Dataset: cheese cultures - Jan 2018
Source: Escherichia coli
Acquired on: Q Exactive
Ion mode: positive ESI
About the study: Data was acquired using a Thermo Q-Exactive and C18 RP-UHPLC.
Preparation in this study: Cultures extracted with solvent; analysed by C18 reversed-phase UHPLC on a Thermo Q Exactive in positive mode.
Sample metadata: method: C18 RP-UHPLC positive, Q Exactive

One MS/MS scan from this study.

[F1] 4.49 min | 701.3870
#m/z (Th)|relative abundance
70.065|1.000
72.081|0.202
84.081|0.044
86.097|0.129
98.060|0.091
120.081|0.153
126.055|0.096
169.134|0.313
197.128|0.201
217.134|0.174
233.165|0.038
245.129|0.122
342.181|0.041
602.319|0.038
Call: C35H53N6O9+; most likely C35H52N6O9 as [M+H]+. No structure assigned.
Peak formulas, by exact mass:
70.065 = C4H8N+
72.081 = C4H10N+
84.081 = C5H10N+
86.097 = C5H12N+
98.060 = C5H8NO+
120.081 = C8H10N+
126.055 = C6H8NO2+
169.134 = C9H17N2O+
197.128 = C10H17N2O2+
217.134 = C13H17N2O+
245.129 = C14H17N2O2+
342.181 = C19H24N3O3+
Structure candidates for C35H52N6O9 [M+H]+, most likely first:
CC(C)CC(NC(=O)C(Cc1ccccc1)NC(=O)C1CCCN1C(=O)C1CCCN1C(=O)C(N)C(C)C)C(=O)NC(CCC(=O)O)C(=O)O (in silico), p=0.07
CCC(C)C(NC(=O)C(Cc1ccccc1)NC(=O)C1CCCN1C(=O)C1CCCN1C(=O)C(N)C(C)C)C(=O)NC(CCC(=O)O)C(=O)O (in silico), p=0.04
other, p=0.89
